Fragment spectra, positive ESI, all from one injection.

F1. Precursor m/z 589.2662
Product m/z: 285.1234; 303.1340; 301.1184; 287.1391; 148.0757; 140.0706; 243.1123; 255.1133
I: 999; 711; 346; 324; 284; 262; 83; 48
annotation: C16H17N2O3+; C16H19N2O4+; C16H17N2O4+; C16H19N2O3+; C9H10NO+; C7H10NO2+; C14H15N2O2+; C15H15N2O2+
Result: Composition C32H37N4O7+; not identified further. Likely class: Tetrapyrroles and derivatives. (p = 0.91). RT 4.6 min.

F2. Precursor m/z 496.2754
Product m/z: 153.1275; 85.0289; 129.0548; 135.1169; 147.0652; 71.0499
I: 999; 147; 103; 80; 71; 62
annotation: C10H17O+; C4H5O2+; C6H9O3+; C10H15+; C6H11O4+; C4H7O+
Result: C22H42NO11+; most likely C22H38O11 as [M+NH4]+. No structure assigned. (p = 0.98). RT 4.6 min.

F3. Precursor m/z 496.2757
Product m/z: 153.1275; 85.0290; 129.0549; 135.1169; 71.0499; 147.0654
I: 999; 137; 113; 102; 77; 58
annotation: C10H17O+; C4H5O2+; C6H9O3+; C10H15+; C4H7O+; C6H11O4+
Result: C22H42NO11+; most likely C22H38O11 as [M+NH4]+. No structure assigned. (p = 0.98). RT 4.6 min.

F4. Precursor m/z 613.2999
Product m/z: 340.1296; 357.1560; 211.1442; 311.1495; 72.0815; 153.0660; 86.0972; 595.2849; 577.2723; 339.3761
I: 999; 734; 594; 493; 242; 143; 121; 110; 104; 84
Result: Unknown. RT 4.6 min.

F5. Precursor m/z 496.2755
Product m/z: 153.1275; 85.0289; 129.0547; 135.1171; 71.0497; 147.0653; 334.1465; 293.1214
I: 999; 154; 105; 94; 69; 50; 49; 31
annotation: C10H17O+; C4H5O2+; C6H9O3+; C10H15+; C4H7O+; C6H11O4+; -; -
Result: C22H42NO11+; most likely C22H38O11 as [M+NH4]+. No structure assigned. (p = 0.98). RT 4.6 min.

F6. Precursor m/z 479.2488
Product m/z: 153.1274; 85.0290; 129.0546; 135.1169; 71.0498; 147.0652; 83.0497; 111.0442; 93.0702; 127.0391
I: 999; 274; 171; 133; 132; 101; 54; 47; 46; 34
annotation: C10H17O+; C4H5O2+; C6H9O3+; C10H15+; C4H7O+; C6H11O4+; C5H7O+; C6H7O2+; C7H9+; -
Result: Composition C22H39O11+; not identified further. (p = 0.99). RT 4.6 min.

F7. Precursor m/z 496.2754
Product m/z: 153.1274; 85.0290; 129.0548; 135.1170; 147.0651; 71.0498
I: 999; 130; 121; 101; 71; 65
annotation: C10H17O+; C4H5O2+; C6H9O3+; C10H15+; C6H11O4+; C4H7O+
Result: C22H42NO11+; most likely C22H38O11 as [M+NH4]+. No structure assigned. (p = 0.98). RT 4.6 min.

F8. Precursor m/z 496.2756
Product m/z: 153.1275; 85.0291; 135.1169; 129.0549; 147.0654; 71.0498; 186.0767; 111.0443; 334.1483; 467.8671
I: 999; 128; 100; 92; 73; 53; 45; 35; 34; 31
annotation: C10H17O+; C4H5O2+; C10H15+; C6H9O3+; C6H11O4+; C4H7O+; C8H12NO4+; -; -; -
Result: C22H42NO11+; most likely C22H38O11 as [M+NH4]+. No structure assigned. (p = 0.97). RT 4.6 min.

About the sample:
Organism: Bauhinia tomentosa
Mass spectrometer: Orbitrap Fusion
Preparation in this study: Methanolic extracts of plant tissue analysed on an Orbitrap Fusion mass spectrometer.
Material: seed
Method: Orbitrap Fusion
Extract: methanol
Dataset: Moroidin producing plant extracts
Accession: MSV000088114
